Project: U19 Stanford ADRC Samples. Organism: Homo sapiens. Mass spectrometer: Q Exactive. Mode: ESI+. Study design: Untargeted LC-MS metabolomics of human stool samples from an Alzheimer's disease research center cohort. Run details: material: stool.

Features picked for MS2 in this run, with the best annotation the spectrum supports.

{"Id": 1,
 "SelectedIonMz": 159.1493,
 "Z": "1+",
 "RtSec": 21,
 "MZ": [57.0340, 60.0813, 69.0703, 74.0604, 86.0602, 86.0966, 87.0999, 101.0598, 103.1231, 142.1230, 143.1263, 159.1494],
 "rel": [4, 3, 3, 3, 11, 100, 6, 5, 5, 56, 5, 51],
 "assignment": ["C3H5O+ (C5H14N2 lost)", "C3H10N+ (C5H9NO lost)", "C5H9+ (C3H10N2O lost)", "C3H8NO+ (C5H11N lost)", "C4H8NO+ (piece *CNC(=O)CC)", "C5H12N+ (piece *CCCCCN)", "", "", "C5H15N2+ (piece *NCCCCCN)", "C8H16NO+ (NH3 lost)", "", "C8H19N2O+ (precursor)"]}
[M+H]+, C8H18N2O, CCC(=O)NCCCCCN, C3:0 Cadaverine [level 2] Isomers are not excluded.

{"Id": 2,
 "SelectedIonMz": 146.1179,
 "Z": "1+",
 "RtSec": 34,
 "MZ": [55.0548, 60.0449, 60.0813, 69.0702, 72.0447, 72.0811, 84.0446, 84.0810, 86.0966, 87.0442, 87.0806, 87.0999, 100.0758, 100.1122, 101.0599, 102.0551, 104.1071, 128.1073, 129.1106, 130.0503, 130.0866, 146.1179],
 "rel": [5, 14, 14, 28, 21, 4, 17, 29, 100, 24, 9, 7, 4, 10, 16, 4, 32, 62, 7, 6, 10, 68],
 "assignment": ["C4H7+ (C3H9NO2 lost)", "C2H6NO+ (C5H10O lost)", "C3H10N+ (C4H6O2 lost)", "C5H9+ (C2H7NO2 lost)", "C3H6NO+ (C4H10O lost)", "C4H10N+ (C3H6O2 lost)", "C4H6NO+ (C3H10O lost)", "C5H10N+ (C2H6O2 lost)", "C5H12N+ (C2H4O2 lost)", "C4H7O2+ (C3H9N lost)", "C5H11O+ (C2H5NO lost)", "", "C5H10NO+ (C2H6O lost)", "C6H14N+ (CH2O2 lost)", "C5H9O2+ (C2H7N lost)", "C4H8NO2+ (C3H8 lost)", "C5H14NO+ (C2H2O lost)", "C7H14NO+ (H2O lost)", "", "", "C6H12NO2+ (CH4 lost)", "C7H16NO2+ (precursor)"]}
The ion is C7H16NO2+. (p = 1.00)

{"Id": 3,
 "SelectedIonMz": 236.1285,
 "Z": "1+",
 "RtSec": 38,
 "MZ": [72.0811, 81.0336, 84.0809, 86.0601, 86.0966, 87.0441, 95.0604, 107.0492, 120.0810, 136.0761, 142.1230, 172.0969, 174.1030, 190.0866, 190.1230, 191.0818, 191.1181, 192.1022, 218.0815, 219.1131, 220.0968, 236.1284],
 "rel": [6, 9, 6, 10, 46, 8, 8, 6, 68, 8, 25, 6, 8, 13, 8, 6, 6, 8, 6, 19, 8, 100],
 "assignment": ["C4H10N+ (C9H8O3 lost)", "C5H5O+ (C8H13NO2 lost)", "C5H10N+ (C8H8O3 lost)", "C4H8NO+ (C9H10O2 lost)", "C5H12N+ (C8H6O3 lost)", "C4H7O2+ (C9H11NO lost)", "", "C7H7O+ (C6H11NO2 lost)", "C8H10N+ (C5H8O3 lost)", "C8H10NO+ (C5H8O2 lost)", "", "C8H14NO3+ (C5H4 lost)", "", "C11H12NO2+ (C2H6O lost)", "C12H16NO+ (CH2O2 lost)", "", "", "C11H14NO2+ (C2H4O lost)", "", "", "C12H14NO3+ (CH4 lost)", "C13H18NO3+ (precursor)"]}
C13H18NO3+; most likely C13H17NO3 as [M+H]+. No structure assigned. (p = 0.95).
Chance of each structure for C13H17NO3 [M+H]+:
  Phe-C4:0, CCCC(=O)NC(Cc1ccccc1)C(=O)O 0.14
  2-(2-methylpropanoylamino)-3-phenylpropanoic acid, CC(C)C(=O)NC(Cc1ccccc1)C(=O)O 0.13
  not listed 0.73

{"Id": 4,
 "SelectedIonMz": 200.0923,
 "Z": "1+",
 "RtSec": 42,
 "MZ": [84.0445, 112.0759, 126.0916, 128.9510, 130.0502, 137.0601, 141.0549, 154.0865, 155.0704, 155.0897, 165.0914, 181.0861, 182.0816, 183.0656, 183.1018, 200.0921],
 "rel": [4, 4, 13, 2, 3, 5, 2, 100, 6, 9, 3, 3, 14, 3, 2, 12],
 "assignment": ["", "", "C7H12NO+ (C2H2O3 lost)", "", "", "C8H9O2+ (CH5NO2 lost)", "", "C8H12NO2+ (CH2O2 lost)", "C8H11O3+ (CH3NO lost)", "", "", "", "C9H12NO3+ (H2O lost)", "", "", "C9H14NO4+ (precursor)"]}
Tentative composition C9H14NO4+. (p = 0.89)

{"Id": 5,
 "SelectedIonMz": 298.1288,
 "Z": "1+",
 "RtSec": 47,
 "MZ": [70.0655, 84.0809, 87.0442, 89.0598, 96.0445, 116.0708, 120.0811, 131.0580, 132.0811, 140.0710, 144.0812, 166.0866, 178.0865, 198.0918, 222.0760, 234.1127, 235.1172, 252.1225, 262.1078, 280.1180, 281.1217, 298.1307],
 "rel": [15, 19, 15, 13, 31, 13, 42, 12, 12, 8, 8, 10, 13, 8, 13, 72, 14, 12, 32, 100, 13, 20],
 "assignment": ["C4H8N+", "C5H10N+", "C4H7O2+", "C4H9O2+", "C5H6NO+", "C5H10NO2+ (C9H10O4 lost)", "C8H10N+ (C6H10O6 lost)", "", "C9H10N+ (C5H10O6 lost)", "C7H10NO2+ (C7H10O4 lost)", "C10H10N+ (C4H10O6 lost)", "C9H12NO2+ (C5H8O4 lost)", "C10H12NO2+ (C4H8O4 lost)", "C13H12NO+ (CH8O5 lost)", "C11H12NO4+ (C3H8O2 lost)", "C13H16NO3+ (CH2O2 + H2O lost)", "", "C13H18NO4+ (CH2O2 lost)", "C14H16NO4+ (2 H2O lost)", "C14H18NO5+ (H2O lost)", "", "C14H20NO6+ (precursor)"]}
C14H20NO6+; most likely C14H19NO6 as [M+H]+. No structure assigned. (p = 0.93).
Chance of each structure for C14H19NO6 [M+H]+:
  O=C(O)C(Cc1ccccc1)NCC1(O)OCC(O)C1O 0.24
  O=C(O)C(Cc1ccccc1)NCC(=O)C(O)C(O)CO 0.19
  not listed 0.57

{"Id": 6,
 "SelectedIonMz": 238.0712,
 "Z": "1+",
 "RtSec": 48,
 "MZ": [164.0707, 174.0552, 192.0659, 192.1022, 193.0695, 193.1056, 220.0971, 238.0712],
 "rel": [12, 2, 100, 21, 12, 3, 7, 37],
 "assignment": ["C9H10NO2+ (C2H2O3 lost)", "", "C10H10NO3+ (CH2O2 lost)", "", "", "", "", "C11H12NO5+ (precursor)"]}
C11H12NO5+; most likely C11H11NO5 as [M+H]+. No structure assigned. (p = 0.96)

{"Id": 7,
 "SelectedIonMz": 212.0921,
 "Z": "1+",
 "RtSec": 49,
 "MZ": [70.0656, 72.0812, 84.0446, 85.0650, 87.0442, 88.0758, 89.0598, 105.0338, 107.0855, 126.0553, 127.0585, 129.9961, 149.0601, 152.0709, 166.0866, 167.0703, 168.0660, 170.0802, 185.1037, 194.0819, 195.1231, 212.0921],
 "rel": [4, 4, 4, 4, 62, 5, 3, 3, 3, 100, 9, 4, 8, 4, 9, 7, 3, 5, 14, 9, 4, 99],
 "assignment": ["", "C4H10N+ (C6H4O4 lost)", "C4H6NO+ (C6H8O3 lost)", "C5H9O+ (C5H5NO3 lost)", "C4H7O2+ (C6H7NO2 lost)", "C4H10NO+ (C6H4O3 lost)", "", "", "", "C6H8NO2+ (C4H6O2 lost)", "", "", "C9H9O2+ (CH5NO2 lost)", "C8H10NO2+ (C2H4O2 lost)", "C9H12NO2+ (CH2O2 lost)", "C9H11O3+ (CH3NO lost)", "", "", "", "C10H12NO3+ (H2O lost)", "", "C10H14NO4+ (precursor)"]}
The ion is C10H14NO4+. (p = 0.99).
Chance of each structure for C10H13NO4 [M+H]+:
  4-(3-hydroxy-2-methyl-4-oxo-1-pyridinyl)butanoic acid, Cc1c(O)c(=O)ccn1CCCC(=O)O 0.27
  not listed 0.73

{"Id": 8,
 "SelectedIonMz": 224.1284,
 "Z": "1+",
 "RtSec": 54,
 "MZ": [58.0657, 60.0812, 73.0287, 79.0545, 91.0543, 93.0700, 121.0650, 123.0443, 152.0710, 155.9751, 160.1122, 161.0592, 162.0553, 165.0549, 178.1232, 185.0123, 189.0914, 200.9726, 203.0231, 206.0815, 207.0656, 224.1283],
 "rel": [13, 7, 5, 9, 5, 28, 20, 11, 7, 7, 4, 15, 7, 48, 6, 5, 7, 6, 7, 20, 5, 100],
 "assignment": ["C3H8N+ (C9H10O3 lost)", "C3H10N+ (C9H8O3 lost)", "C3H5O2+ (C9H13NO lost)", "C6H7+ (C6H11NO3 lost)", "C7H7+ (C5H11NO3 lost)", "C7H9+ (C5H9NO3 lost)", "C8H9O+ (C4H9NO2 lost)", "C7H7O2+ (C5H11NO lost)", "C8H10NO2+ (C4H8O lost)", "", "C11H14N+ (CH2O2 + H2O lost)", "C10H9O2+ (C2H9NO lost)", "C9H8NO2+ (C3H10O lost)", "C9H9O3+ (C3H9N lost)", "C11H16NO+ (CH2O2 lost)", "", "C12H13O2+ (H2O + NH3 lost)", "", "", "", "", "C12H18NO3+ (precursor)"]}
The ion is C12H18NO3+. (p = 0.99)

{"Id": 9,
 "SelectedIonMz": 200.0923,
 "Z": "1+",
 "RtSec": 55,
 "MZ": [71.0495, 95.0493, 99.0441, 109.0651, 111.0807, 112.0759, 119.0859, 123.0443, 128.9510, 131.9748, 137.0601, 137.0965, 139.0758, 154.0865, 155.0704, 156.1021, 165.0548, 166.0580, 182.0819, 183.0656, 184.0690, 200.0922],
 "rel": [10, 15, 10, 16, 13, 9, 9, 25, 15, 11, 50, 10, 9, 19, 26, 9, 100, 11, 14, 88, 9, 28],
 "assignment": ["C4H7O+ (C5H7NO3 lost)", "C6H7O+ (C3H7NO3 lost)", "C5H7O2+ (C4H7NO2 lost)", "C7H9O+ (C2H5NO3 lost)", "C7H11O+ (C2H3NO3 lost)", "C6H10NO+ (C3H4O3 lost)", "", "C7H7O2+ (C2H7NO2 lost)", "", "", "C8H9O2+ (CH5NO2 lost)", "", "C8H11O2+ (CH3NO2 lost)", "C8H12NO2+ (CH2O2 lost)", "C8H11O3+ (CH3NO lost)", "C8H14NO2+ (CO2 lost)", "C9H9O3+ (H2O + NH3 lost)", "", "C9H12NO3+ (H2O lost)", "C9H11O4+ (NH3 lost)", "", "C9H14NO4+ (precursor)"]}
The ion is C9H14NO4+. (p = 0.95)

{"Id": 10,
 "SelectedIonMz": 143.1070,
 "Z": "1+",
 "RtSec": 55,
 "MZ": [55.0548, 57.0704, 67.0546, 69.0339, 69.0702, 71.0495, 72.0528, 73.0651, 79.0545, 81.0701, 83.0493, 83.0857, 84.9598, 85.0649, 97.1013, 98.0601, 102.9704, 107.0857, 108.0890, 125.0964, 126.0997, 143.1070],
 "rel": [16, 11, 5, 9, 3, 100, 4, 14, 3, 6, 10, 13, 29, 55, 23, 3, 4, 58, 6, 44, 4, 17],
 "assignment": ["C4H7+ (C4H8O2 lost)", "C4H9+ (C4H6O2 lost)", "C5H7+ (C3H8O2 lost)", "C4H5O+ (C4H10O lost)", "", "C4H7O+ (C4H8O lost)", "", "C4H9O+ (C4H6O lost)", "", "C6H9+ (C2H6O2 lost)", "C5H7O+ (C3H8O lost)", "C6H11+ (C2H4O2 lost)", "", "C5H9O+ (C3H6O lost)", "C7H13+ (CH2O2 lost)", "", "", "C8H11+ (2 H2O lost)", "", "C8H13O+ (H2O lost)", "", "C8H15O2+ (precursor)"]}
The ion is C8H15O2+. (p = 1.00)

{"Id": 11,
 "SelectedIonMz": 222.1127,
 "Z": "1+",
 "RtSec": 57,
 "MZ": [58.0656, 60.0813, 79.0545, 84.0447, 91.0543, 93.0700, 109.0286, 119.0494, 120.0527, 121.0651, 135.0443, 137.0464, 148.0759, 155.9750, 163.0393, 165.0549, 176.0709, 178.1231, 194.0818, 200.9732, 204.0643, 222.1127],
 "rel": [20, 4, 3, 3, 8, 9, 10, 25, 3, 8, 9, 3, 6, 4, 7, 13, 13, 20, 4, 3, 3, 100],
 "assignment": ["C3H8N+ (C9H8O3 lost)", "C3H10N+ (C9H6O3 lost)", "C6H7+ (C6H9NO3 lost)", "C4H6NO+ (C8H10O2 lost)", "C7H7+ (C5H9NO3 lost)", "C7H9+ (C5H7NO3 lost)", "C6H5O2+ (C6H11NO lost)", "C8H7O+ (C4H9NO2 lost)", "", "C8H9O+ (C4H7NO2 lost)", "C8H7O2+ (C4H9NO lost)", "", "C9H10NO+ (C3H6O2 lost)", "", "C9H7O3+ (C3H9N lost)", "C9H9O3+ (C3H7N lost)", "C10H10NO2+ (C2H6O lost)", "C11H16NO+ (CO2 lost)", "C10H12NO3+ (C2H4 lost)", "", "", "C12H16NO3+ (precursor)"]}
The ion is C12H16NO3+. (p = 1.00)

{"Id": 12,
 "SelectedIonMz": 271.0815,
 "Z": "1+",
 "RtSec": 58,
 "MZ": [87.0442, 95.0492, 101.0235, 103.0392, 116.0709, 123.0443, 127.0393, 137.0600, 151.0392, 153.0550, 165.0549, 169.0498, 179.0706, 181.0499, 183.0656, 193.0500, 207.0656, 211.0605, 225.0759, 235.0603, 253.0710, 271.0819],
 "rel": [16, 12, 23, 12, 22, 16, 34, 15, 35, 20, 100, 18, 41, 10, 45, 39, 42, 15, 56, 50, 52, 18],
 "assignment": ["C4H7O2+ (C8H8O5 lost)", "C6H7O+ (C6H8O6 lost)", "C4H5O3+ (C8H10O4 lost)", "C4H7O3+ (C8H8O4 lost)", "", "C7H7O2+ (C5H8O5 lost)", "C6H7O3+ (C6H8O4 lost)", "C8H9O2+ (C4H6O5 lost)", "C8H7O3+ (C4H8O4 lost)", "C8H9O3+ (C4H6O4 lost)", "C9H9O3+ (C3H6O4 lost)", "C8H9O4+ (C4H6O3 lost)", "C10H11O3+ (C2H4O4 lost)", "C9H9O4+ (C3H6O3 lost)", "C9H11O4+ (C3H4O3 lost)", "C10H9O4+ (C2H6O3 lost)", "C11H11O4+ (CH2O2 + H2O lost)", "C10H11O5+ (C2H4O2 lost)", "C11H13O5+ (CH2O2 lost)", "C12H11O5+ (2 H2O lost)", "C12H13O6+ (H2O lost)", "C12H15O7+ (precursor)"]}
C12H15O7+; most likely C12H14O7 as [M+H]+. No structure assigned. (p = 0.89)

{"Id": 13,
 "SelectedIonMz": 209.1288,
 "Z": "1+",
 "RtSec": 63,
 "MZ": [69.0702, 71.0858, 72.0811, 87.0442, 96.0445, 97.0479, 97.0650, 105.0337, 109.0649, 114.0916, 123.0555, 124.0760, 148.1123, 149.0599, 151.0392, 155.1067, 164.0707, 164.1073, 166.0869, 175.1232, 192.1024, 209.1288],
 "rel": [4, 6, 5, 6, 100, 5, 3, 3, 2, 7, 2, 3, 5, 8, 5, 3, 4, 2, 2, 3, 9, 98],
 "assignment": ["C5H9+ (C6H8N2O2 lost)", "C5H11+ (C6H6N2O2 lost)", "C4H10N+ (C7H7NO2 lost)", "C4H7O2+ (C7H10N2 lost)", "C5H6NO+ (C6H11NO lost)", "", "", "", "", "C6H12NO+ (C5H5NO lost)", "", "", "C10H14N+ (CH3NO2 lost)", "C9H9O2+ (C2H8N2 lost)", "", "", "", "", "", "", "C11H14NO2+ (NH3 lost)", "C11H17N2O2+ (precursor)"]}
The ion is C11H17N2O2+. (p = 0.98)

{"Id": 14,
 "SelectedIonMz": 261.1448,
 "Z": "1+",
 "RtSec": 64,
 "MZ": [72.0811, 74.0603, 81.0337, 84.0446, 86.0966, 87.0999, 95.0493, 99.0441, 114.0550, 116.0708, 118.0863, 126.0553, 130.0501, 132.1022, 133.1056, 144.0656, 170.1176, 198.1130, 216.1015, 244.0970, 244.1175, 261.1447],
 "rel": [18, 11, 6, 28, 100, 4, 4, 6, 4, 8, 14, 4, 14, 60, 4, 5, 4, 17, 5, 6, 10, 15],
 "assignment": ["", "", "", "C4H6NO+ (C7H15NO4 lost)", "C5H12N+ (C6H9NO5 lost)", "", "", "", "", "", "", "", "C5H8NO3+ (C6H13NO2 lost)", "C6H14NO2+ (C5H7NO3 lost)", "", "", "C9H16NO2+ (C2H5NO3 lost)", "C10H16NO3+ (CH5NO2 lost)", "", "", "C11H18NO5+ (NH3 lost)", "C11H21N2O5+ (precursor)"]}
Tentative: gamma-Glutamylleucine (C11H20N2O5, [M+H]+), CC(C)CC(N=C(O)CCC(N)C(=O)O)C(=O)O, or a close isomer.

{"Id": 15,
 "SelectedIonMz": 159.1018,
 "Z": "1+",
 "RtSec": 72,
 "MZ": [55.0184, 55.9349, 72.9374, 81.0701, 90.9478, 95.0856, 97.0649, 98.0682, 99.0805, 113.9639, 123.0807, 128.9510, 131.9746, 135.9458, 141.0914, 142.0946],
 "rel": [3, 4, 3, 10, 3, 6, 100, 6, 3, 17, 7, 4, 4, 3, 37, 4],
 "assignment": ["", "", "", "C6H9+ (C2H6O3 lost)", "", "C7H11+ (CH2O2 + H2O lost)", "C6H9O+ (C2H6O2 lost)", "", "", "", "C8H11O+ (2 H2O lost)", "", "", "", "C8H13O2+ (H2O lost)", ""]}
C8H15O3+; most likely C8H14O3 as [M+H]+. No structure assigned. (p = 0.95)

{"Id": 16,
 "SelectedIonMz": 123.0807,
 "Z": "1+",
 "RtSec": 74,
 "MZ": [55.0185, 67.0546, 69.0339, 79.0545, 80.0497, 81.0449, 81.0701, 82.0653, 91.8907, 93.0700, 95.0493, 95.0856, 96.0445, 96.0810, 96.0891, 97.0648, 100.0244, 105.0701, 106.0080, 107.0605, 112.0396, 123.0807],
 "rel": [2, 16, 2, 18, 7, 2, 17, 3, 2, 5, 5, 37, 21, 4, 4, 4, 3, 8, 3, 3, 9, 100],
 "assignment": ["C3H3O+ (C5H8 lost)", "C5H7+ (C3H4O lost)", "C4H5O+ (C4H6 lost)", "C6H7+ (C2H4O lost)", "", "", "C6H9+ (C2H2O lost)", "", "", "C7H9+ (CH2O lost)", "C6H7O+ (C2H4 lost)", "C7H11+ (CO lost)", "", "", "", "C6H9O+ (C2H2 lost)", "", "C8H9+ (H2O lost)", "", "", "", "C8H11O+ (precursor)"]}
The ion is C8H11O+. (p = 0.99)

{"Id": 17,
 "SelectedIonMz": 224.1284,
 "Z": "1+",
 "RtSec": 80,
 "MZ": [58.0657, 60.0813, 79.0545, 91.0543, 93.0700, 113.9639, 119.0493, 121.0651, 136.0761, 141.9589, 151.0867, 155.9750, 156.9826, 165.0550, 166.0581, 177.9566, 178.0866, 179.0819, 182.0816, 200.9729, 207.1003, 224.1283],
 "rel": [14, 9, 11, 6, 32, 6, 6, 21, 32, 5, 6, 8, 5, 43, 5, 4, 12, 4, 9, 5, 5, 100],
 "assignment": ["C3H8N+ (C9H10O3 lost)", "C3H10N+ (C9H8O3 lost)", "C6H7+ (C6H11NO3 lost)", "C7H7+ (C5H11NO3 lost)", "C7H9+ (C5H9NO3 lost)", "", "C8H7O+ (C4H11NO2 lost)", "C8H9O+ (C4H9NO2 lost)", "C8H10NO+ (C4H8O2 lost)", "", "", "", "", "C9H9O3+ (C3H9N lost)", "", "", "C10H12NO2+ (C2H6O lost)", "", "C9H12NO3+ (C3H6 lost)", "", "", "C12H18NO3+ (precursor)"]}
The ion is C12H18NO3+. (p = 1.00)

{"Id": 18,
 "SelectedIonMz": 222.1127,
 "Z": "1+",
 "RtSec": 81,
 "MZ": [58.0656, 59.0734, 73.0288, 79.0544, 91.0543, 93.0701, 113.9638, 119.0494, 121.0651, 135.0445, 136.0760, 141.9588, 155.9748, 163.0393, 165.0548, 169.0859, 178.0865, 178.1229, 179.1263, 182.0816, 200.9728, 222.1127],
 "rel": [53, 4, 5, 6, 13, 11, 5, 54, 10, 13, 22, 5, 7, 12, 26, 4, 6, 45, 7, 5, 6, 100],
 "assignment": ["C3H8N+ (C9H8O3 lost)", "", "C3H5O2+ (C9H11NO lost)", "C6H7+ (C6H9NO3 lost)", "C7H7+ (C5H9NO3 lost)", "C7H9+ (C5H7NO3 lost)", "", "C8H7O+ (C4H9NO2 lost)", "C8H9O+ (C4H7NO2 lost)", "C8H7O2+ (C4H9NO lost)", "C8H10NO+ (C4H6O2 lost)", "", "", "C9H7O3+ (C3H9N lost)", "C9H9O3+ (C3H7N lost)", "C9H13O3+ (C3H3N lost)", "C10H12NO2+ (C2H4O lost)", "C11H16NO+ (CO2 lost)", "", "C9H12NO3+ (C3H4 lost)", "", "C12H16NO3+ (precursor)"]}
The ion is C12H16NO3+. (p = 1.00)

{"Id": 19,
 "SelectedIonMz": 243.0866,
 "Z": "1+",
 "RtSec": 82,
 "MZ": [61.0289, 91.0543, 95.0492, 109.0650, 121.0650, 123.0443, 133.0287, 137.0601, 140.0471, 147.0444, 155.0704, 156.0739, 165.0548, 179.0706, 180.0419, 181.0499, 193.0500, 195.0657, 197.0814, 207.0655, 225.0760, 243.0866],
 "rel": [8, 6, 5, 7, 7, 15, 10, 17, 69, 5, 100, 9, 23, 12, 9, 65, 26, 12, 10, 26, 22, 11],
 "assignment": ["C2H5O2+ (C9H10O4 lost)", "C7H7+ (C4H8O6 lost)", "C6H7O+ (C5H8O5 lost)", "C7H9O+ (C4H6O5 lost)", "C8H9O+ (C3H6O5 lost)", "C7H7O2+ (C4H8O4 lost)", "C8H5O2+ (C3H10O4 lost)", "C8H9O2+ (C3H6O4 lost)", "C7H8O3+•", "C9H7O2+ (C2H8O4 lost)", "C8H11O3+ (C3H4O3 lost)", "", "C9H9O3+ (C2H6O3 lost)", "C10H11O3+ (CH2O2 + H2O lost)", "", "C9H9O4+ (C2H6O2 lost)", "C10H9O4+ (CH6O2 lost)", "C10H11O4+ (CH4O2 lost)", "C10H13O4+ (CH2O2 lost)", "C11H11O4+ (2 H2O lost)", "C11H13O5+ (H2O lost)", "C11H15O6+ (precursor)"]}
C11H15O6+; most likely C11H14O6 as [M+H]+. No structure assigned. (p = 0.98).
Chance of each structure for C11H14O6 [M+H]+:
  2,3-dihydroxy-1-(4-hydroxy-3,5-dimethoxyphenyl)propan-1-one, COc1cc(C(=O)C(O)CO)cc(OC)c1O 0.48
  methyl 2-hydroxy-2-(4-hydroxy-3,5-dimethoxyphenyl)acetate, COC(=O)C(O)c1cc(OC)c(O)c(OC)c1 0.04
  not listed 0.48

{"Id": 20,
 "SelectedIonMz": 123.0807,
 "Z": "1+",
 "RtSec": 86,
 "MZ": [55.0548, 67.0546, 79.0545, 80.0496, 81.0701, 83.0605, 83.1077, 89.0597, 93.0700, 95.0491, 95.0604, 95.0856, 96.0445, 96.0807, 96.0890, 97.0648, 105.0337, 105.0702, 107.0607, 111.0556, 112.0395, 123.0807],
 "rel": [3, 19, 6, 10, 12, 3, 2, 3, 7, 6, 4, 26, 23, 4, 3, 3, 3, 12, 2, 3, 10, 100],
 "assignment": ["C4H7+ (C4H4O lost)", "C5H7+ (C3H4O lost)", "C6H7+ (C2H4O lost)", "", "C6H9+ (C2H2O lost)", "", "", "", "C7H9+ (CH2O lost)", "C6H7O+ (C2H4 lost)", "", "C7H11+ (CO lost)", "", "", "", "C6H9O+ (C2H2 lost)", "", "C8H9+ (H2O lost)", "", "", "", "C8H11O+ (precursor)"]}
The ion is C8H11O+. (p = 0.99)

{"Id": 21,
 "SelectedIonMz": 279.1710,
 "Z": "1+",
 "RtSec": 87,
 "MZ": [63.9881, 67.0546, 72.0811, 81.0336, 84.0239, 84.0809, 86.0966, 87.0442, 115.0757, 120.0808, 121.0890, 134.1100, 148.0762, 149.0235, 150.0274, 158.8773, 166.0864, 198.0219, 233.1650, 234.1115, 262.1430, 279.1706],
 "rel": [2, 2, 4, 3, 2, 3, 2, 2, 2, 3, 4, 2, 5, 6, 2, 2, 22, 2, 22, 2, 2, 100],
 "assignment": ["", "C5H7+", "C4H10N+", "C5H5O+ (C10H18N2O2 lost)", "", "C5H10N+ (C10H13NO3 lost)", "C5H12N+ (C10H11NO3 lost)", "C4H7O2+ (C11H16N2O lost)", "C6H11O2+ (C9H12N2O lost)", "C8H10N+ (C7H13NO3 lost)", "C8H11N+•", "", "C9H10NO+ (C6H13NO2 lost)", "C8H5O3+ (C7H18N2 lost)", "", "", "C9H12NO2+ (C6H11NO lost)", "", "C14H21N2O+ (CH2O2 lost)", "", "C15H20NO3+ (NH3 lost)", "C15H23N2O3+ (precursor)"]}
C15H23N2O3+; most likely C15H22N2O3 as [M+H]+. No structure assigned. Likely class: Carboxylic acids and derivatives. (p = 0.72)

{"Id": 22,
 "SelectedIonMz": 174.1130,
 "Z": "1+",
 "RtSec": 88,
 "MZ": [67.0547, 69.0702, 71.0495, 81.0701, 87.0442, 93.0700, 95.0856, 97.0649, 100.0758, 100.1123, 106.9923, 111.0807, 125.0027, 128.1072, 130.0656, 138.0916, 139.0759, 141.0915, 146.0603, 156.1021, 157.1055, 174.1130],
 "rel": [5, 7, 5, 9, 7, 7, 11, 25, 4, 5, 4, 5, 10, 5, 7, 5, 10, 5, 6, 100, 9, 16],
 "assignment": ["C5H7+ (C3H9NO3 lost)", "C5H9+ (C3H7NO3 lost)", "C4H7O+ (C4H9NO2 lost)", "C6H9+ (C2H7NO3 lost)", "C4H7O2+ (C4H9NO lost)", "C7H9+ (CH7NO3 lost)", "C7H11+ (CH5NO3 lost)", "C6H9O+ (C2H7NO2 lost)", "C5H10NO+ (C3H6O2 lost)", "C6H14N+ (C2H2O3 lost)", "", "C7H11O+ (CH5NO2 lost)", "", "C7H14NO+ (CH2O2 lost)", "", "C8H12NO+ (2 H2O lost)", "C8H11O2+ (H2O + NH3 lost)", "", "", "C8H14NO2+ (H2O lost)", "", "C8H16NO3+ (precursor)"]}
The ion is C8H16NO3+. (p = 0.94)

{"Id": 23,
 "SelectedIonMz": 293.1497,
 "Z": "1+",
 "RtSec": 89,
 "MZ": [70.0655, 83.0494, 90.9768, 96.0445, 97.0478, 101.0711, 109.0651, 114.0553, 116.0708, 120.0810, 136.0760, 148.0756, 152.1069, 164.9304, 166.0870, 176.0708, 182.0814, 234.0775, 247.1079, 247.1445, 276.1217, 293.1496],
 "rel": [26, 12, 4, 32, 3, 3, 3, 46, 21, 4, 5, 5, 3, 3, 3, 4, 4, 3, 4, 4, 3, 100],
 "assignment": ["C4H8N+", "C5H7O+", "", "C5H6NO+ (C10H15NO3 lost)", "", "C4H9N2O+ (C11H12O3 lost)", "C7H9O+ (C8H12N2O3 lost)", "C5H8NO2+ (C10H13NO2 lost)", "C5H10NO2+ (C10H11NO2 lost)", "C8H10N+ (C7H11NO4 lost)", "C8H10NO+ (C7H11NO3 lost)", "C9H10NO+ (C6H11NO3 lost)", "C9H14NO+ (C6H7NO3 lost)", "", "C9H12NO2+ (C6H9NO2 lost)", "C10H10NO2+ (C5H11NO2 lost)", "C9H12NO3+ (C6H9NO lost)", "C12H12NO4+ (C3H9N lost)", "C13H15N2O3+ (C2H6O lost)", "C14H19N2O2+ (CH2O2 lost)", "", "C15H21N2O4+ (precursor)"]}
Tentative composition C15H21N2O4+. (p = 0.85)

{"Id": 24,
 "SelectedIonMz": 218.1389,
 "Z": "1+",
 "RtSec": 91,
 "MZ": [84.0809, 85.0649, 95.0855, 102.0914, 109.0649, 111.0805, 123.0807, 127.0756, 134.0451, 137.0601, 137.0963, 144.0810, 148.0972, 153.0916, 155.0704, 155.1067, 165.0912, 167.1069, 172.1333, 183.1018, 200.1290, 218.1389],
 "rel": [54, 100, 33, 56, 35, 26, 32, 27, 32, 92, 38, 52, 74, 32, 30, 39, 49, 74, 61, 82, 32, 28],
 "assignment": ["C5H10N+ (C5H10O4 lost)", "C5H9O+ (C5H11NO3 lost)", "C7H11+ (C3H9NO4 lost)", "C5H12NO+ (C5H8O3 lost)", "C7H9O+ (C3H11NO3 lost)", "C7H11O+ (C3H9NO3 lost)", "C8H11O+ (C2H9NO3 lost)", "C7H11O2+ (C3H9NO2 lost)", "C4H8NO4+ (C6H12 lost)", "C8H9O2+ (C2H11NO2 lost)", "C9H13O+ (CH7NO3 lost)", "", "C6H14NO3+ (C4H6O lost)", "C9H13O2+ (CH7NO2 lost)", "C8H11O3+ (C2H9NO lost)", "C9H15O2+ (CH5NO2 lost)", "C10H13O2+ (2 H2O + NH3 lost)", "", "C9H18NO2+ (CH2O2 lost)", "C10H15O3+ (H2O + NH3 lost)", "C10H18NO3+ (H2O lost)", "C10H20NO4+ (precursor)"]}
The ion is C10H20NO4+. (p = 1.00)

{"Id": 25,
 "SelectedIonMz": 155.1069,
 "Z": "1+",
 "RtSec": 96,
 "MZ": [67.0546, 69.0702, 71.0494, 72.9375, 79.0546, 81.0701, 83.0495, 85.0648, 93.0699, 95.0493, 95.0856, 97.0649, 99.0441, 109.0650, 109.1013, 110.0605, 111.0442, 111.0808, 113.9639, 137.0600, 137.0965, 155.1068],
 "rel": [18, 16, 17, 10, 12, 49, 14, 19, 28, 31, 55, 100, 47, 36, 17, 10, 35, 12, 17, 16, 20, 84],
 "assignment": ["C5H7+ (C4H8O2 lost)", "C5H9+ (C4H6O2 lost)", "C4H7O+ (C5H8O lost)", "", "C6H7+ (C3H8O2 lost)", "C6H9+ (C3H6O2 lost)", "C5H7O+ (C4H8O lost)", "C5H9O+ (C4H6O lost)", "C7H9+ (C2H6O2 lost)", "C6H7O+ (C3H8O lost)", "C7H11+ (C2H4O2 lost)", "C6H9O+ (C3H6O lost)", "C5H7O2+ (C4H8 lost)", "C7H9O+ (C2H6O lost)", "C8H13+ (CH2O2 lost)", "", "C6H7O2+ (C3H8 lost)", "C7H11O+ (C2H4O lost)", "", "", "C9H13O+ (H2O lost)", "C9H15O2+ (precursor)"]}
The ion is C9H15O2+. (p = 1.00)
